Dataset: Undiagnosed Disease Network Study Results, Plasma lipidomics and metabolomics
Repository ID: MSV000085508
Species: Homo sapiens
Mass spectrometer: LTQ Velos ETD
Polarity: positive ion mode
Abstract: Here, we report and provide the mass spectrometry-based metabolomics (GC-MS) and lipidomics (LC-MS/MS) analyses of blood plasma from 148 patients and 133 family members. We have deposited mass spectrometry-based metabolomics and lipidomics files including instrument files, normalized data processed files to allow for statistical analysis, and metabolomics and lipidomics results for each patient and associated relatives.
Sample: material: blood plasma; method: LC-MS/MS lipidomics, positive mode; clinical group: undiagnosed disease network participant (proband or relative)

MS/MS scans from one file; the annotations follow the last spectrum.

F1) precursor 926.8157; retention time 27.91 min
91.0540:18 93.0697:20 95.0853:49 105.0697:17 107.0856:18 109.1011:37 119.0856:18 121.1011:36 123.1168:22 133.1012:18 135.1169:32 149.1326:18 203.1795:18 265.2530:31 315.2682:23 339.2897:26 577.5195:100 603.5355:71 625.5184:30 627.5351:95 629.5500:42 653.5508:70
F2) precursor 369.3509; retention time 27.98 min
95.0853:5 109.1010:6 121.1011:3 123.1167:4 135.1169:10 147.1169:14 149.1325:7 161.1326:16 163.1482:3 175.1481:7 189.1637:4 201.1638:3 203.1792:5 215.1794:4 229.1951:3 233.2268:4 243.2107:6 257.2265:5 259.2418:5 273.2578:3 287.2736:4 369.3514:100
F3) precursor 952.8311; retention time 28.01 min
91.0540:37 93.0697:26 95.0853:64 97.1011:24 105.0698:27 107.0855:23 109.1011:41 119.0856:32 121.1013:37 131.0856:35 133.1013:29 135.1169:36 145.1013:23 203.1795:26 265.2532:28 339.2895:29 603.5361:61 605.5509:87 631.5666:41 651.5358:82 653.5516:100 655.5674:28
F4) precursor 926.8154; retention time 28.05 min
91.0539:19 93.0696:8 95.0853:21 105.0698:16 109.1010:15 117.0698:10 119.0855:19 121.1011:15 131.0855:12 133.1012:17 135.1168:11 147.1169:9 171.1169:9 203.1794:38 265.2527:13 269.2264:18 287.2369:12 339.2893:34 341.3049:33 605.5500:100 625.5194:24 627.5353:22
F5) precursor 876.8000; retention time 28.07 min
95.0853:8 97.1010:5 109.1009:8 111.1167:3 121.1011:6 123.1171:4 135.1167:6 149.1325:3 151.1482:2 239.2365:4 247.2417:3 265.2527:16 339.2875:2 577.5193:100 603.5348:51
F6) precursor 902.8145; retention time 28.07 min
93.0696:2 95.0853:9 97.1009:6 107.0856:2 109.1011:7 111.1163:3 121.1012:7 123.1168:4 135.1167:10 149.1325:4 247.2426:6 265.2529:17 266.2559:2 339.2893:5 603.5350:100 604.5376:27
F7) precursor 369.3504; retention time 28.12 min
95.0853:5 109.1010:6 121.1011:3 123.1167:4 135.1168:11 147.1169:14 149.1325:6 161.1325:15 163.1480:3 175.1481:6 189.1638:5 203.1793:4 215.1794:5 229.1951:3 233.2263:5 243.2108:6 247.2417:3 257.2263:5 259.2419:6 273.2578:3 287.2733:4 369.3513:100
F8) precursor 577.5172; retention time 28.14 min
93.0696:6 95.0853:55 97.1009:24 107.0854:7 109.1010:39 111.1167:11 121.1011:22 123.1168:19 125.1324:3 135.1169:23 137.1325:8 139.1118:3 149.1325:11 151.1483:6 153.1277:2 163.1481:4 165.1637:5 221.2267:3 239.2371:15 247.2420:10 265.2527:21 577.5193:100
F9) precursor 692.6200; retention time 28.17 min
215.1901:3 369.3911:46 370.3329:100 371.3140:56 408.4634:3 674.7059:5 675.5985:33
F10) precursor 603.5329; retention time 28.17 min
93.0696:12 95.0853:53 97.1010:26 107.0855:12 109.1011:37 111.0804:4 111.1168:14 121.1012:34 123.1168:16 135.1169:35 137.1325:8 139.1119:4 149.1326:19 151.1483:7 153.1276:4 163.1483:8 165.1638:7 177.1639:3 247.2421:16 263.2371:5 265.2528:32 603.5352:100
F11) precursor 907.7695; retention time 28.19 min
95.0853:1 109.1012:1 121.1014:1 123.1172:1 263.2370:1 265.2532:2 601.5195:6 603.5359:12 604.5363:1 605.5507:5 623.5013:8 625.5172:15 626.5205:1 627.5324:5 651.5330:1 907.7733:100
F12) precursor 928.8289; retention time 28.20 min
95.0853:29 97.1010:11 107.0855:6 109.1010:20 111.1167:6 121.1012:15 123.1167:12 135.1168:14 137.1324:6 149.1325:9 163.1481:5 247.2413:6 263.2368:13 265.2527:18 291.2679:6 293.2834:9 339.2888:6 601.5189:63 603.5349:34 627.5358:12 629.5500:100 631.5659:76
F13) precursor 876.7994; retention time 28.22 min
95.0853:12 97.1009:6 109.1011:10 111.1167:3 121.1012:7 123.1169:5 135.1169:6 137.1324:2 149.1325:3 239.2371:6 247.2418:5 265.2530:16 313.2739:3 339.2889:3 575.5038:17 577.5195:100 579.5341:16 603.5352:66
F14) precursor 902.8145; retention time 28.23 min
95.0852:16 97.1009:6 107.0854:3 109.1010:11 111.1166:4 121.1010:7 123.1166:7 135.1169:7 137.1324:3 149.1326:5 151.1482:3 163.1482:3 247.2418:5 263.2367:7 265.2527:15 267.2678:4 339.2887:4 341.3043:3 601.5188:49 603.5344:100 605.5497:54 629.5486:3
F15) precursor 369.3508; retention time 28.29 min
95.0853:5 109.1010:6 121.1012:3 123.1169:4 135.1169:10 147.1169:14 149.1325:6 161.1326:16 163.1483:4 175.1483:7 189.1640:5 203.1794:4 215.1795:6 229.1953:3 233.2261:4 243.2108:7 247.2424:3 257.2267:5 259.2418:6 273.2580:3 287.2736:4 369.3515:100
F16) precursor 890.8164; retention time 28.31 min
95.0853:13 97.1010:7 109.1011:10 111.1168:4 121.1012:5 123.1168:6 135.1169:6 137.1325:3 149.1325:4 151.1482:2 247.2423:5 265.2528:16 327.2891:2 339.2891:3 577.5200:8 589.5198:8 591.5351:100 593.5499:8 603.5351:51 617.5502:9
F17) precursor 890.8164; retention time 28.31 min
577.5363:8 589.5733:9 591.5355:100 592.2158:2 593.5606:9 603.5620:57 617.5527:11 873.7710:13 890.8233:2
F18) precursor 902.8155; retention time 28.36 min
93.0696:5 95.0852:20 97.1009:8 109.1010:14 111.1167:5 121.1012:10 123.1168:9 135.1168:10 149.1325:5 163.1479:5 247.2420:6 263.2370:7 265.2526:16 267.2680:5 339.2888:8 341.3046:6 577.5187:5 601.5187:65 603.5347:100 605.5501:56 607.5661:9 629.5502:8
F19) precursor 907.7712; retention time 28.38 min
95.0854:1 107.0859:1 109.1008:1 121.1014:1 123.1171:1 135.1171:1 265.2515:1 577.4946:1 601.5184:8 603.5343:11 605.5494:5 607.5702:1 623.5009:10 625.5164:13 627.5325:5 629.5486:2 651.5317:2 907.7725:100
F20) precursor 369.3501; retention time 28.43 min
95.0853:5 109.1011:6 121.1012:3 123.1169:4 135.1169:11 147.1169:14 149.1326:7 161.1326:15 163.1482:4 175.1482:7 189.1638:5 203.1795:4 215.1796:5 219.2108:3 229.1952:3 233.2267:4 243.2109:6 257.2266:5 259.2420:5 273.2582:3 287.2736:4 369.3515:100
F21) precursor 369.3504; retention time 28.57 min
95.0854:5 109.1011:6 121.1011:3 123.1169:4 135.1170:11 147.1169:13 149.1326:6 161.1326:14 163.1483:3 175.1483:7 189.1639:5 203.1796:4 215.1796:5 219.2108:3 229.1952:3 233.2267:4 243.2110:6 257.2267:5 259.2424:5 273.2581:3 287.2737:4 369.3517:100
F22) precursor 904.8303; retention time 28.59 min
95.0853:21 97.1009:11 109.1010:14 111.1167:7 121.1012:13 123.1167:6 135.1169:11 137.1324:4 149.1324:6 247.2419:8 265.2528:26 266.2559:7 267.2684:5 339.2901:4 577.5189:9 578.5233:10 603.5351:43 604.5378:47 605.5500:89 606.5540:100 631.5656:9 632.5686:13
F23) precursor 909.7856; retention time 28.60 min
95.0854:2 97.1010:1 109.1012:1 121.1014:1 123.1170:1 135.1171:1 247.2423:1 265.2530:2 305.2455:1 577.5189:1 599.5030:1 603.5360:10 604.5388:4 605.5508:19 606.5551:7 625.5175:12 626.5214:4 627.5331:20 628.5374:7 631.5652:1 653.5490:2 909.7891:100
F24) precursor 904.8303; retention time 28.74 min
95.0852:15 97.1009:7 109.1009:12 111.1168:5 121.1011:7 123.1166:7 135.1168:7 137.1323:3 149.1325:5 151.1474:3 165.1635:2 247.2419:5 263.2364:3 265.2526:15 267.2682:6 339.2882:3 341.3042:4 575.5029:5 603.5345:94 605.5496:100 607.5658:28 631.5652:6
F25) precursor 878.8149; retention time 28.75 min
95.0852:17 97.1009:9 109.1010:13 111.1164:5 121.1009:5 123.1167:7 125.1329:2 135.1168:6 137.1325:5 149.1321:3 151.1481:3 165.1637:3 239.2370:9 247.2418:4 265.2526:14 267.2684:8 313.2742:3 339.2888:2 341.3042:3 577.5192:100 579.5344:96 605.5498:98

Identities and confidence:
F1 (926.8157): Lipid: TG 56:5 (C59H104O6, [M+NH4]+).
Peaks:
  m/z 91.0540 C7H7+
  m/z 93.0697 C7H9+
  m/z 95.0853 C7H11+
  m/z 105.0697 C8H9+
  m/z 107.0856 C8H11+
  m/z 109.1011 C8H13+
  m/z 119.0856 C9H11+
  m/z 121.1011 C9H13+
  m/z 123.1168 C9H15+
  m/z 133.1012 C10H13+
  m/z 135.1169 C10H15+
  m/z 149.1326 C11H17+
  m/z 203.1795 C15H23+
  m/z 265.2530 C18H33O+
  m/z 315.2682 C22H35O+
  m/z 339.2897 C21H39O3+
  m/z 577.5195 C37H69O4+
  m/z 603.5355 C39H71O4+
  m/z 625.5184 C41H69O4+
  m/z 627.5351 C41H71O4+
  m/z 629.5500 C41H73O4+
  m/z 653.5508 C43H73O4+
F2 (369.3509): The ion is C27H45+. Class: Steroids and steroid derivatives.
Peaks:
  m/z 95.0853 C7H11+
  m/z 109.1010 C8H13+
  m/z 121.1011 C9H13+
  m/z 123.1167 C9H15+
  m/z 135.1169 C10H15+
  m/z 147.1169 C11H15+
  m/z 149.1325 C11H17+
  m/z 161.1326 C12H17+
  m/z 163.1482 C12H19+
  m/z 175.1481 C13H19+
  m/z 189.1637 C14H21+
  m/z 201.1638 C15H21+
  m/z 203.1792 C15H23+
  m/z 215.1794 C16H23+
  m/z 229.1951 C17H25+
  m/z 233.2268 C17H29+
  m/z 243.2107 C18H27+
  m/z 257.2265 C19H29+
  m/z 259.2418 C19H31+
  m/z 273.2578 C20H33+
  m/z 287.2736 C21H35+
  m/z 369.3514 C27H45+ precursor
F3 (952.8311): Level 3: TG 58:6 | C61H106O6 | [M+NH4]+. Sum composition; the individual chains are not resolved.
Peaks:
  m/z 91.0540 C7H7+
  m/z 93.0697 C7H9+
  m/z 95.0853 C7H11+
  m/z 97.1011 C7H13+
  m/z 105.0698 C8H9+
  m/z 107.0855 C8H11+
  m/z 109.1011 C8H13+
  m/z 119.0856 C9H11+
  m/z 121.1013 C9H13+
  m/z 131.0856 C10H11+
  m/z 133.1013 C10H13+
  m/z 135.1169 C10H15+
  m/z 145.1013 C11H13+
  m/z 203.1795 C15H23+
  m/z 265.2532 C18H33O+
  m/z 339.2895 C21H39O3+
  m/z 603.5361 C39H71O4+
  m/z 605.5509 C39H73O4+
  m/z 631.5666 C41H75O4+
  m/z 651.5358 C43H71O4+
  m/z 653.5516 C43H73O4+
  m/z 655.5674 C43H75O4+
F4 (926.8154): triacylglycerol; TG 56:5; C59H104O6; [M+NH4]+.
Peaks:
  m/z 91.0539 C7H7+
  m/z 93.0696 C7H9+
  m/z 95.0853 C7H11+
  m/z 105.0698 C8H9+
  m/z 109.1010 C8H13+
  m/z 117.0698 C9H9+
  m/z 119.0855 C9H11+
  m/z 121.1011 C9H13+
  m/z 131.0855 C10H11+
  m/z 133.1012 C10H13+
  m/z 135.1168 C10H15+
  m/z 147.1169 C11H15+
  m/z 171.1169 C13H15+
  m/z 203.1794 C15H23+
  m/z 265.2527 C18H33O+
  m/z 269.2264 C20H29+
  m/z 287.2369 C20H31O+
  m/z 339.2893 C21H39O3+
  m/z 341.3049 C21H41O3+
  m/z 605.5500 C39H73O4+
  m/z 625.5194 C41H69O4+
  m/z 627.5353 C41H71O4+
F5 (876.8000): Lipid: TG 52:2 (C55H102O6, [M+NH4]+).
Peaks:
  m/z 95.0853 C7H11+
  m/z 97.1010 C7H13+
  m/z 109.1009 C8H13+
  m/z 121.1011 C9H13+
  m/z 123.1171 C9H15+
  m/z 135.1167 C10H15+
  m/z 239.2365 C16H31O+
  m/z 265.2527 C18H33O+
  m/z 577.5193 C37H69O4+
  m/z 603.5348 C39H71O4+
F6 (902.8145): triacylglycerol; TG 54:3; C57H104O6; [M+NH4]+.
Peaks:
  m/z 95.0853 C7H11+
  m/z 97.1009 C7H13+
  m/z 109.1011 C8H13+
  m/z 121.1012 C9H13+
  m/z 123.1168 C9H15+
  m/z 135.1167 C10H15+
  m/z 149.1325 C11H17+
  m/z 247.2426 C18H31+
  m/z 265.2529 C18H33O+
  m/z 339.2893 C21H39O3+
  m/z 603.5350 C39H71O4+
F7 (369.3504): The ion is C27H45+. Class: Steroids and steroid derivatives.
Peaks:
  m/z 95.0853 C7H11+
  m/z 109.1010 C8H13+
  m/z 121.1011 C9H13+
  m/z 123.1167 C9H15+
  m/z 135.1168 C10H15+
  m/z 147.1169 C11H15+
  m/z 149.1325 C11H17+
  m/z 161.1325 C12H17+
  m/z 163.1480 C12H19+
  m/z 175.1481 C13H19+
  m/z 189.1638 C14H21+
  m/z 203.1793 C15H23+
  m/z 215.1794 C16H23+
  m/z 229.1951 C17H25+
  m/z 233.2263 C17H29+
  m/z 243.2108 C18H27+
  m/z 247.2417 C18H31+
  m/z 257.2263 C19H29+
  m/z 259.2419 C19H31+
  m/z 273.2578 C20H33+
  m/z 287.2733 C21H35+
  m/z 369.3513 C27H45+ precursor
F8 (577.5172): The ion is C37H69O4+. Class: Glycerolipids.
Peaks:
  m/z 93.0696 C7H9+
  m/z 95.0853 C7H11+
  m/z 97.1009 C7H13+
  m/z 107.0854 C8H11+
  m/z 109.1010 C8H13+
  m/z 111.1167 C8H15+
  m/z 121.1011 C9H13+
  m/z 123.1168 C9H15+
  m/z 125.1324 C9H17+
  m/z 135.1169 C10H15+
  m/z 137.1325 C10H17+
  m/z 139.1118 C9H15O+
  m/z 149.1325 C11H17+
  m/z 151.1483 C11H19+
  m/z 153.1277 C10H17O+
  m/z 163.1481 C12H19+
  m/z 165.1637 C12H21+
  m/z 221.2267 C16H29+
  m/z 239.2371 C16H31O+
  m/z 247.2420 C18H31+
  m/z 265.2527 C18H33O+
  m/z 577.5193 C37H69O4+ precursor
F9 (692.6200): No confident match or formula.
F10 (603.5329): The ion is C39H71O4+. Class: Glycerolipids.
Peaks:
  m/z 93.0696 C7H9+
  m/z 95.0853 C7H11+
  m/z 97.1010 C7H13+
  m/z 107.0855 C8H11+
  m/z 109.1011 C8H13+
  m/z 111.0804 C7H11O+
  m/z 111.1168 C8H15+
  m/z 121.1012 C9H13+
  m/z 123.1168 C9H15+
  m/z 135.1169 C10H15+
  m/z 137.1325 C10H17+
  m/z 139.1119 C9H15O+
  m/z 149.1326 C11H17+
  m/z 151.1483 C11H19+
  m/z 153.1276 C10H17O+
  m/z 163.1483 C12H19+
  m/z 165.1638 C12H21+
  m/z 177.1639 C13H21+
  m/z 247.2421 C18H31+
  m/z 263.2371 C18H31O+
  m/z 265.2528 C18H33O+
  m/z 603.5352 C39H71O4+ precursor
F11 (907.7695): Likely formula C57H104O6 ([M+Na]+, ion C57H104NaO6+). Class: Glycerolipids.
Peaks:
  m/z 95.0853 C7H11+
  m/z 109.1012 C8H13+
  m/z 263.2370 C18H31O+
  m/z 265.2532 C18H33O+
  m/z 601.5195 C39H69O4+
  m/z 603.5359 C39H71O4+
  m/z 605.5507 C39H73O4+
  m/z 623.5013 C39H68NaO4+
  m/z 651.5330 C41H72NaO4+
  m/z 907.7733 C57H104NaO6+ precursor
F12 (928.8289): triacylglycerol; TG 56:4; C59H106O6; [M+NH4]+.
Peaks:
  m/z 95.0853 C7H11+
  m/z 97.1010 C7H13+
  m/z 107.0855 C8H11+
  m/z 109.1010 C8H13+
  m/z 111.1167 C8H15+
  m/z 121.1012 C9H13+
  m/z 123.1167 C9H15+
  m/z 135.1168 C10H15+
  m/z 137.1324 C10H17+
  m/z 149.1325 C11H17+
  m/z 163.1481 C12H19+
  m/z 247.2413 C18H31+
  m/z 263.2368 C18H31O+
  m/z 265.2527 C18H33O+
  m/z 291.2679 C20H35O+
  m/z 293.2834 C20H37O+
  m/z 339.2888 C21H39O3+
  m/z 601.5189 C39H69O4+
  m/z 603.5349 C39H71O4+
  m/z 627.5358 C41H71O4+
  m/z 629.5500 C41H73O4+
  m/z 631.5659 C41H75O4+
F13 (876.7994): Lipid: TG 52:2 (C55H102O6, [M+NH4]+). Only the total of carbons and double bonds is known.
Peaks:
  m/z 95.0853 C7H11+
  m/z 97.1009 C7H13+
  m/z 109.1011 C8H13+
  m/z 121.1012 C9H13+
  m/z 123.1169 C9H15+
  m/z 135.1169 C10H15+
  m/z 239.2371 C16H31O+
  m/z 247.2418 C18H31+
  m/z 265.2530 C18H33O+
  m/z 575.5038 C37H67O4+
  m/z 577.5195 C37H69O4+
  m/z 579.5341 C37H71O4+
  m/z 603.5352 C39H71O4+
F14 (902.8145): [M+NH4]+ of TG 54:3, C57H104O6 (rule-based lipid annotation). Sum composition; the individual chains are not resolved.
Peaks:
  m/z 95.0852 C7H11+
  m/z 97.1009 C7H13+
  m/z 109.1010 C8H13+
  m/z 111.1166 C8H15+
  m/z 121.1010 C9H13+
  m/z 123.1166 C9H15+
  m/z 135.1169 C10H15+
  m/z 149.1326 C11H17+
  m/z 247.2418 C18H31+
  m/z 263.2367 C18H31O+
  m/z 265.2527 C18H33O+
  m/z 339.2887 C21H39O3+
  m/z 601.5188 C39H69O4+
  m/z 603.5344 C39H71O4+
  m/z 605.5497 C39H73O4+
F15 (369.3508): The ion is C27H45+. Class: Steroids and steroid derivatives.
Peaks:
  m/z 95.0853 C7H11+
  m/z 109.1010 C8H13+
  m/z 121.1012 C9H13+
  m/z 123.1169 C9H15+
  m/z 135.1169 C10H15+
  m/z 147.1169 C11H15+
  m/z 149.1325 C11H17+
  m/z 161.1326 C12H17+
  m/z 163.1483 C12H19+
  m/z 175.1483 C13H19+
  m/z 189.1640 C14H21+
  m/z 203.1794 C15H23+
  m/z 215.1795 C16H23+
  m/z 229.1953 C17H25+
  m/z 233.2261 C17H29+
  m/z 243.2108 C18H27+
  m/z 247.2424 C18H31+
  m/z 257.2267 C19H29+
  m/z 259.2418 C19H31+
  m/z 273.2580 C20H33+
  m/z 287.2736 C21H35+
  m/z 369.3515 C27H45+ precursor
F16 (890.8164): [M+NH4]+ of TG 53:2, C56H104O6 (rule-based lipid annotation). Only the total of carbons and double bonds is known.
Peaks:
  m/z 95.0853 C7H11+
  m/z 97.1010 C7H13+
  m/z 109.1011 C8H13+
  m/z 111.1168 C8H15+
  m/z 121.1012 C9H13+
  m/z 123.1168 C9H15+
  m/z 135.1169 C10H15+
  m/z 247.2423 C18H31+
  m/z 265.2528 C18H33O+
  m/z 577.5200 C37H69O4+
  m/z 589.5198 C38H69O4+
  m/z 591.5351 C38H71O4+
  m/z 593.5499 C38H73O4+
  m/z 603.5351 C39H71O4+
  m/z 617.5502 C40H73O4+
F17 (890.8164): Likely formula C56H104O6 ([M+NH4]+, ion C56H108NO6+). Class: Glycerolipids.
Peaks:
  m/z 591.5355 C38H71O4+
  m/z 890.8233 C56H108NO6+ precursor
F18 (902.8155): Lipid: TG 54:3 (C57H104O6, [M+NH4]+).
Peaks:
  m/z 93.0696 C7H9+
  m/z 95.0852 C7H11+
  m/z 97.1009 C7H13+
  m/z 109.1010 C8H13+
  m/z 111.1167 C8H15+
  m/z 121.1012 C9H13+
  m/z 123.1168 C9H15+
  m/z 135.1168 C10H15+
  m/z 149.1325 C11H17+
  m/z 163.1479 C12H19+
  m/z 247.2420 C18H31+
  m/z 263.2370 C18H31O+
  m/z 265.2526 C18H33O+
  m/z 267.2680 C18H35O+
  m/z 339.2888 C21H39O3+
  m/z 341.3046 C21H41O3+
  m/z 577.5187 C37H69O4+
  m/z 601.5187 C39H69O4+
  m/z 603.5347 C39H71O4+
  m/z 605.5501 C39H73O4+
  m/z 607.5661 C39H75O4+
  m/z 629.5502 C41H73O4+
F19 (907.7712): Likely formula C57H104O6 ([M+Na]+, ion C57H104NaO6+). Class: Glycerolipids.
Peaks:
  m/z 95.0854 C7H11+
  m/z 107.0859 C8H11+
  m/z 109.1008 C8H13+
  m/z 121.1014 C9H13+
  m/z 135.1171 C10H15+
  m/z 265.2515 C18H33O+
  m/z 577.4946 C38H66NaO2+
  m/z 603.5343 C39H71O4+
  m/z 623.5009 C39H68NaO4+
  m/z 625.5164 C39H70NaO4+
  m/z 651.5317 C41H72NaO4+
  m/z 907.7725 C57H104NaO6+ precursor
F20 (369.3501): The ion is C27H45+. Class: Steroids and steroid derivatives. (p = 1.00).
Peaks:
  m/z 95.0853 C7H11+
  m/z 109.1011 C8H13+
  m/z 121.1012 C9H13+
  m/z 123.1169 C9H15+
  m/z 135.1169 C10H15+
  m/z 147.1169 C11H15+
  m/z 149.1326 C11H17+
  m/z 161.1326 C12H17+
  m/z 163.1482 C12H19+
  m/z 175.1482 C13H19+
  m/z 189.1638 C14H21+
  m/z 203.1795 C15H23+
  m/z 215.1796 C16H23+
  m/z 219.2108 C16H27+
  m/z 229.1952 C17H25+
  m/z 233.2267 C17H29+
  m/z 243.2109 C18H27+
  m/z 257.2266 C19H29+
  m/z 259.2420 C19H31+
  m/z 273.2582 C20H33+
  m/z 287.2736 C21H35+
  m/z 369.3515 C27H45+ precursor
F21 (369.3504): The ion is C27H45+. Class: Steroids and steroid derivatives. (p = 1.00).
Peaks:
  m/z 95.0854 C7H11+
  m/z 109.1011 C8H13+
  m/z 121.1011 C9H13+
  m/z 123.1169 C9H15+
  m/z 135.1170 C10H15+
  m/z 147.1169 C11H15+
  m/z 149.1326 C11H17+
  m/z 161.1326 C12H17+
  m/z 163.1483 C12H19+
  m/z 175.1483 C13H19+
  m/z 189.1639 C14H21+
  m/z 203.1796 C15H23+
  m/z 215.1796 C16H23+
  m/z 219.2108 C16H27+
  m/z 229.1952 C17H25+
  m/z 233.2267 C17H29+
  m/z 243.2110 C18H27+
  m/z 257.2267 C19H29+
  m/z 259.2424 C19H31+
  m/z 273.2581 C20H33+
  m/z 287.2737 C21H35+
  m/z 369.3517 C27H45+ precursor
F22 (904.8303): Level 3: TG 54:2 | C57H106O6 | [M+NH4]+.
Peaks:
  m/z 95.0853 C7H11+
  m/z 97.1009 C7H13+
  m/z 109.1010 C8H13+
  m/z 111.1167 C8H15+
  m/z 121.1012 C9H13+
  m/z 123.1167 C9H15+
  m/z 135.1169 C10H15+
  m/z 149.1324 C11H17+
  m/z 247.2419 C18H31+
  m/z 265.2528 C18H33O+
  m/z 267.2684 C18H35O+
  m/z 339.2901 C21H39O3+
  m/z 577.5189 C37H69O4+
  m/z 603.5351 C39H71O4+
  m/z 605.5500 C39H73O4+
  m/z 631.5656 C41H75O4+
F23 (909.7856): Likely formula C57H106O6 ([M+Na]+, ion C57H106NaO6+). Class: Glycerolipids. (p = 0.96).
Peaks:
  m/z 95.0854 C7H11+
  m/z 97.1010 C7H13+
  m/z 109.1012 C8H13+
  m/z 135.1171 C10H15+
  m/z 265.2530 C18H33O+
  m/z 577.5189 C37H69O4+
  m/z 599.5030 C39H67O4+
  m/z 603.5360 C39H71O4+
  m/z 605.5508 C39H73O4+
  m/z 625.5175 C39H70NaO4+
  m/z 653.5490 C41H74NaO4+
  m/z 909.7891 C57H106NaO6+ precursor
F24 (904.8303): triacylglycerol; TG 54:2; C57H106O6; [M+NH4]+.
Peaks:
  m/z 95.0852 C7H11+
  m/z 97.1009 C7H13+
  m/z 109.1009 C8H13+
  m/z 111.1168 C8H15+
  m/z 121.1011 C9H13+
  m/z 123.1166 C9H15+
  m/z 135.1168 C10H15+
  m/z 149.1325 C11H17+
  m/z 247.2419 C18H31+
  m/z 265.2526 C18H33O+
  m/z 267.2682 C18H35O+
  m/z 575.5029 C37H67O4+
  m/z 603.5345 C39H71O4+
  m/z 605.5496 C39H73O4+
  m/z 607.5658 C39H75O4+
  m/z 631.5652 C41H75O4+
F25 (878.8149): [M+NH4]+ of TG 52:1, C55H104O6 (rule-based lipid annotation). Only the total of carbons and double bonds is known.
Peaks:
  m/z 95.0852 C7H11+
  m/z 97.1009 C7H13+
  m/z 109.1010 C8H13+
  m/z 111.1164 C8H15+
  m/z 121.1009 C9H13+
  m/z 123.1167 C9H15+
  m/z 135.1168 C10H15+
  m/z 137.1325 C10H17+
  m/z 239.2370 C16H31O+
  m/z 247.2418 C18H31+
  m/z 265.2526 C18H33O+
  m/z 267.2684 C18H35O+
  m/z 577.5192 C37H69O4+
  m/z 579.5344 C37H71O4+
  m/z 605.5498 C39H73O4+
